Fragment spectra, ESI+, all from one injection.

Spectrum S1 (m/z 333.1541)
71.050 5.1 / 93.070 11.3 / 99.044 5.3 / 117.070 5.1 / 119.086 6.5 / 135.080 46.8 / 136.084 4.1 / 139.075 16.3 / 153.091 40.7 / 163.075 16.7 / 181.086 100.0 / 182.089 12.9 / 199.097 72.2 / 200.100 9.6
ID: C15H25O8+; most likely C15H24O8 as [M+H]+. No structure assigned. (p = 0.96). Eluted at 2.6 min.
Fragment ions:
- 199.097 C10H15O4+
- 181.086 C10H13O3+
- 163.075 C10H11O2+
- 153.091 C9H13O2+
- 139.075 C8H11O2+
- 135.080 C9H11O+
- 119.086 C9H11+
- 117.070 C9H9+
- 99.044 C5H7O2+
- 93.070 C7H9+
- 71.050 C4H7O+

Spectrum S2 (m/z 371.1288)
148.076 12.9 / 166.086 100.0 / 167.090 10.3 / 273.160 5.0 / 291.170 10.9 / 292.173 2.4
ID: Unknown. Eluted at 2.6 min.

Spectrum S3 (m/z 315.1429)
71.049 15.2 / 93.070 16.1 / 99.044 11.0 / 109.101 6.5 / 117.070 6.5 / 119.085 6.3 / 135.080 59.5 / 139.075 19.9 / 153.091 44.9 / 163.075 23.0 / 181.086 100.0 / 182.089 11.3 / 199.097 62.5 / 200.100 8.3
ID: The ion is C15H23O7+. This ion alone may not settle the call. (p = 0.93). Eluted at 2.6 min.
Fragment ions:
- 199.097 C10H15O4+
- 181.086 C10H13O3+
- 163.075 C10H11O2+
- 153.091 C9H13O2+
- 139.075 C8H11O2+
- 135.080 C9H11O+
- 119.085 C9H11+
- 117.070 C9H9+
- 109.101 C8H13+
- 99.044 C5H7O2+
- 93.070 C7H9+
- 71.049 C4H7O+

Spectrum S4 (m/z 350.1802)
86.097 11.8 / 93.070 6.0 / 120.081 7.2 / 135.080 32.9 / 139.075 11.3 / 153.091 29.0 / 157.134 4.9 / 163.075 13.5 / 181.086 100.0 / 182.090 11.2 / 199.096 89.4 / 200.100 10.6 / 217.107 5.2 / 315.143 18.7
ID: C15H28NO8+; most likely C15H24O8 as [M+NH4]+. No structure assigned. (p = 0.99). Eluted at 2.6 min.
Fragment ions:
- 315.143 C15H23O7+
- 217.107 C10H17O5+
- 199.096 C10H15O4+
- 181.086 C10H13O3+
- 163.075 C10H11O2+
- 153.091 C9H13O2+
- 139.075 C8H11O2+
- 135.080 C9H11O+
- 93.070 C7H9+

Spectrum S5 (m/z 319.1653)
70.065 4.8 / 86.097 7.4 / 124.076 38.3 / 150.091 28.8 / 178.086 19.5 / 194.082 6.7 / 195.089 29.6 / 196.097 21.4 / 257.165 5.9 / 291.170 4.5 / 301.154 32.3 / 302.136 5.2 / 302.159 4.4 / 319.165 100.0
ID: The ion is C17H23N2O4+. (p = 0.98). Eluted at 2.6 min.
Fragment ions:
- 319.165 precursor
- 301.154 C17H21N2O3+
- 291.170 C16H23N2O3+
- 257.165 C16H21N2O+
- 196.097 C10H14NO3+
- 195.089 C10H13NO3+•
- 194.082 C10H12NO3+
- 178.086 C10H12NO2+
- 150.091 C9H12NO+
- 124.076 C7H10NO+
- 86.097 C5H12N+
- 70.065 C4H8N+

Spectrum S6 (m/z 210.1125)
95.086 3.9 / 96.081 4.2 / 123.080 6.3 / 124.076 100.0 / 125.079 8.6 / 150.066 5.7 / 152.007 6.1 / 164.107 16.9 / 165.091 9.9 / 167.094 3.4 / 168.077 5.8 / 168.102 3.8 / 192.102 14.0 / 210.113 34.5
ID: The ion is C11H16NO3+. (p = 1.00). Eluted at 2.6 min.
Fragment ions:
- 210.113 precursor
- 192.102 C11H14NO2+
- 165.091 C10H13O2+
- 164.107 C10H14NO+
- 124.076 C7H10NO+
- 123.080 C8H11O+
- 96.081 C6H10N+

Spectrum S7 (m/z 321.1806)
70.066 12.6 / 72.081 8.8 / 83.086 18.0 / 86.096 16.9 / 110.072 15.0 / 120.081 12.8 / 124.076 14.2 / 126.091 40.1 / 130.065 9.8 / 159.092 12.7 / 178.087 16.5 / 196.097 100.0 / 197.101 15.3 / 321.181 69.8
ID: The ion is best explained as C17H25N2O4+. Eluted at 2.7 min.
Fragment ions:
- 321.181 precursor
- 196.097 C10H14NO3+
- 178.087 C10H12NO2+
- 159.092 C10H11N2+
- 130.065 C9H8N+
- 126.091 C7H12NO+
- 124.076 C7H10NO+
- 120.081 C8H10N+
- 86.096 C5H12N+
- 83.086 C6H11+
- 72.081 C4H10N+
- 70.066 C4H8N+

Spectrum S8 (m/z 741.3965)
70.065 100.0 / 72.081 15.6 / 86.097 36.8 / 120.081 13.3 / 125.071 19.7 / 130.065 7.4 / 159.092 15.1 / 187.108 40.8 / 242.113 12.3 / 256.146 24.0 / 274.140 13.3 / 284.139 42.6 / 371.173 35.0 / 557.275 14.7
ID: C36H53N8O9+; most likely C36H52N8O9 as [M+H]+. No structure assigned. (p = 0.97). Eluted at 2.8 min.
Fragment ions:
- 284.139 C16H18N3O2+
- 242.113 C10H16N3O4+
- 187.108 C8H15N2O3+
- 159.092 C10H11N2+
- 130.065 C9H8N+
- 125.071 C6H9N2O+
- 120.081 C8H10N+
- 86.097 C5H12N+
- 72.081 C4H10N+
- 70.065 C4H8N+

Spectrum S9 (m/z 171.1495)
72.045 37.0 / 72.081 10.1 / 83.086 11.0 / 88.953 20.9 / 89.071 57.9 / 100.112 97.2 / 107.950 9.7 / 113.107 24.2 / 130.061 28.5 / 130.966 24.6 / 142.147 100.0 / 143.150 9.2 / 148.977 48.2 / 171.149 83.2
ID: C9H19N2O+; most likely C9H18N2O as [M+H]+. No structure assigned. (p = 0.94). Eluted at 2.8 min.
Fragment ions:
- 171.149 precursor
- 113.107 C6H13N2+
- 100.112 C6H14N+
- 89.071 C3H9N2O+
- 83.086 C6H11+
- 72.081 C4H10N+
- 72.045 C3H6NO+

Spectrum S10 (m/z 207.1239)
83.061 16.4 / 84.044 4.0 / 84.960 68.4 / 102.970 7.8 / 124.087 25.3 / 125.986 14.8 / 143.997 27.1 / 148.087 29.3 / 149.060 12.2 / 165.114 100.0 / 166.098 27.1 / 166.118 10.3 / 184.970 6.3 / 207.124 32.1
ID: The ion is C10H15N4O+. (p = 0.96). Eluted at 2.9 min.
Fragment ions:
- 207.124 precursor
- 166.098 C8H12N3O+
- 165.114 C8H13N4+
- 148.087 C8H10N3+
- 124.087 C6H10N3+
- 84.044 C4H6NO+
- 83.061 C4H7N2+

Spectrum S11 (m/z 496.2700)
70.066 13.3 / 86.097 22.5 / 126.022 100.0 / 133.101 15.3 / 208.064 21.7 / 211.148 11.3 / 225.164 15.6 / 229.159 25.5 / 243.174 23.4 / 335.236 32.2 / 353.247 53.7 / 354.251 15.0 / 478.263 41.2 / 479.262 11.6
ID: The ion is C26H42NO6S+. (p = 1.00). Eluted at 2.9 min.
Fragment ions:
- 478.263 C26H40NO5S+
- 353.247 C24H33O2+
- 335.236 C24H31O+
- 243.174 C17H23O+
- 229.159 C16H21O+
- 225.164 C17H21+
- 211.148 C16H19+
- 208.064 C7H14NO4S+
- 133.101 C10H13+
- 126.022 C2H8NO3S+
- 86.097 C5H12N+
- 70.066 C4H8N+

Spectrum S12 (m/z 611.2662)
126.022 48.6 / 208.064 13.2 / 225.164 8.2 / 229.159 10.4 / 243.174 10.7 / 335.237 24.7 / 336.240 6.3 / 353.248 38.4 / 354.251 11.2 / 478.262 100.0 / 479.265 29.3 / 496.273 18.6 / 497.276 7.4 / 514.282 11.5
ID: C26H47N2O10S2+; most likely C26H43NO10S2 as [M+NH4]+. No structure assigned. (p = 0.95). Eluted at 2.9 min.
Fragment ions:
- 514.282 C26H44NO7S+
- 496.273 C23H46NO6S2+
- 478.262 C22H40NO10+
- 243.174 C17H23O+
- 229.159 C16H21O+
- 225.164 C17H21+
- 208.064 C7H14NO4S+
- 126.022 C2H8NO3S+
Structure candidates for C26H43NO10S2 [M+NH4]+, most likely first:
- 0.10 Taurocholenate sulfate, CC(C=CC(=O)NCCS(=O)(=O)O)C1CCC2C3C(O)CC4CC(OS(=O)(=O)O)CCC4(C)C3CC(O)C12C
- 0.07 CC(CCC(=O)NCCS(=O)(=O)O)C1CCC2C3C(OS(=O)(=O)O)CC4CC(=O)CCC4(C)C3CC(O)C12C (in silico)
- 0.04 CC(CCC(=O)NCCS(=O)(=O)O)C1CCC2C3C(O)CC4CC(=O)CCC4(C)C3CC(OS(=O)(=O)O)C12C (in silico)
- 0.79 something else

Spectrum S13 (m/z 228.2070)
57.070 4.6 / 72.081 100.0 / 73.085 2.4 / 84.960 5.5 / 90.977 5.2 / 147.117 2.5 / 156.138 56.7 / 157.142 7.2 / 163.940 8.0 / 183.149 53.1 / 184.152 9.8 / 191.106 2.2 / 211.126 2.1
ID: The ion is C12H26N3O+. (p = 0.92). Eluted at 2.9 min.
Fragment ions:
- 183.149 C10H19N2O+
- 156.138 C9H18NO+
- 72.081 C4H10N+
- 57.070 C4H9+

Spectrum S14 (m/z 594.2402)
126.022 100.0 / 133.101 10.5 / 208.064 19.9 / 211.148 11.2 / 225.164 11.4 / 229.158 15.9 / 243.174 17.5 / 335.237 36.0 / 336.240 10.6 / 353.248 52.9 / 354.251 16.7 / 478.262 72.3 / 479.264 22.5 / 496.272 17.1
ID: C26H44NO10S2+; most likely C26H43NO10S2 as [M+H]+. No structure assigned. Class: Steroids and steroid derivatives. (p = 0.91). Eluted at 2.9 min.
Fragment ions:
- 496.272 C26H42NO6S+
- 478.262 C22H40NO10+
- 353.248 C24H33O2+
- 335.237 C24H31O+
- 243.174 C17H23O+
- 229.158 C16H21O+
- 225.164 C17H21+
- 211.148 C16H19+
- 208.064 C7H14NO4S+
- 133.101 C10H13+
- 126.022 C2H8NO3S+
Structure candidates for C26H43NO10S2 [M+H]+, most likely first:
- 0.08 CC(CCC(=O)NCCS(=O)(=O)O)C1CCC2C3C(OS(=O)(=O)O)CC4CC(=O)CCC4(C)C3CC(O)C12C (in silico)
- 0.07 CC(CCC(=O)NCCS(=O)(=O)O)C1CCC2C3C(O)C=C4CC(OS(=O)(=O)O)CCC4(C)C3CC(O)C12C
- 0.06 CC(CCC(=O)NCCS(=O)(=O)O)C1CCC2C3C(O)CC4CC(=O)CCC4(C)C3CC(OS(=O)(=O)O)C12C (in silico)
- 0.79 something else

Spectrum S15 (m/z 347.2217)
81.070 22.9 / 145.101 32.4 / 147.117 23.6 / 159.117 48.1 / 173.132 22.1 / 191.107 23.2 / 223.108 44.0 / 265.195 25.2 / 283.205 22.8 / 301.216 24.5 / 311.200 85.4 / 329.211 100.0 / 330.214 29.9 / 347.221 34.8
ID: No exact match. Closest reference: Digitoxigenin, CC12CCC(O)CC1CCC1C2CCC2(C)C(C3=CC(=O)OC3)CCC12O ([M+H]+ 375.2530), shifted by -28.0313 (-C2H4). That gives C21H30O4 ([M+H]+). The formula is firmer than the structure. Eluted at 2.9 min.
Fragment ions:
- 347.221 precursor
- 329.211 C21H29O3+
- 311.200 C21H27O2+
- 265.195 C20H25+
- 173.132 C13H17+
- 159.117 C12H15+
- 147.117 C11H15+
- 145.101 C11H13+
- 81.070 C6H9+

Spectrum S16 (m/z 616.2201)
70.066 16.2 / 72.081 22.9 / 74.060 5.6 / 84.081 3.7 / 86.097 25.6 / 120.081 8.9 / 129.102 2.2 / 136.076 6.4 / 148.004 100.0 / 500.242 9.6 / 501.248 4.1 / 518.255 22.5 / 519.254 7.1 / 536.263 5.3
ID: C26H43NNaO10S2+; most likely C26H43NO10S2 as [M+Na]+. No structure assigned. Class: Steroids and steroid derivatives. (p = 0.94). Eluted at 2.9 min.
Fragment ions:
- 536.263 C26H43NNaO7S+
- 519.254 C26H40NaO9+
- 518.255 C26H41NNaO6S+
- 136.076 C8H10NO+
- 120.081 C8H10N+
- 86.097 C5H12N+
- 74.060 C3H8NO+
- 72.081 C4H10N+
- 70.066 C4H8N+

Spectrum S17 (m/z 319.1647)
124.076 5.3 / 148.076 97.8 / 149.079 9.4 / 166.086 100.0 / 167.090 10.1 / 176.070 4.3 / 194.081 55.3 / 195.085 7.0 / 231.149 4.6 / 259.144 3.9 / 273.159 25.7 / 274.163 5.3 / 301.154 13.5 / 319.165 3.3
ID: The ion is C17H23N2O4+. (p = 1.00). Eluted at 3.0 min.
Fragment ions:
- 319.165 precursor
- 301.154 C17H21N2O3+
- 273.159 C16H21N2O2+
- 231.149 C14H19N2O+
- 194.081 C10H12NO3+
- 176.070 C10H10NO2+
- 166.086 C9H12NO2+
- 148.076 C9H10NO+
- 124.076 C7H10NO+

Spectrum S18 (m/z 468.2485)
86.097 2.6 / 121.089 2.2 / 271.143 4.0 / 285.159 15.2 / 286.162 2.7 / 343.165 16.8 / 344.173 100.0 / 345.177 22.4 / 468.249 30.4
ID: No annotation. Eluted at 3.0 min.

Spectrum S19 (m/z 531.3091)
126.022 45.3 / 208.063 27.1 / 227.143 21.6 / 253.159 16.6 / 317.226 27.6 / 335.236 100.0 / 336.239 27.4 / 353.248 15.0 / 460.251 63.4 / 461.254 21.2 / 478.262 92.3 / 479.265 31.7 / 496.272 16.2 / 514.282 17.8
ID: C26H47N2O7S+; most likely C26H43NO7S as [M+NH4]+. No structure assigned. (p = 0.96). Eluted at 3.0 min.
Fragment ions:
- 514.282 C26H44NO7S+
- 496.272 C26H42NO6S+
- 478.262 C26H40NO5S+
- 460.251 C26H38NO4S+
- 227.143 C16H19O+
- 208.063 C7H14NO4S+
- 126.022 C2H8NO3S+
Structure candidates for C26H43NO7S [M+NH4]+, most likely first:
- 0.44 7-oxo-taurodeoxycholate, CC(CCC(=O)NCCS(=O)(=O)O)C1CCC2C3C(=O)CC4CC(O)CCC4(C)C3CC(O)C12C
- 0.56 something else

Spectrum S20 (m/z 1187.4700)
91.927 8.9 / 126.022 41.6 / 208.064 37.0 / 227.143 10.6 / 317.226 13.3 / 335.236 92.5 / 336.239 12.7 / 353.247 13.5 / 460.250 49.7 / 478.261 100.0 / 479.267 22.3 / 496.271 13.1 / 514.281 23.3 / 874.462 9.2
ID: Unknown. Eluted at 3.0 min.

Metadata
Organism: Mus musculus
MS platform: Q Exactive
Preparation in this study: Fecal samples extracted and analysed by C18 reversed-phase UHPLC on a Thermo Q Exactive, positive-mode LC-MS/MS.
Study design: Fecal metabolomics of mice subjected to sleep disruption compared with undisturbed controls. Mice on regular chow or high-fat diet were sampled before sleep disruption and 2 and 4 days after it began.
This injection: strain: C57BL/6N; time: before sleep disruption; latitude and longitude as deposited: 42.06 N, 87.67 W; treatment: sleep disruption; method: C18 RP UHPLC, Q Exactive, positive mode; material: feces; medium: high-fat diet
Title: ONR MouseStudy
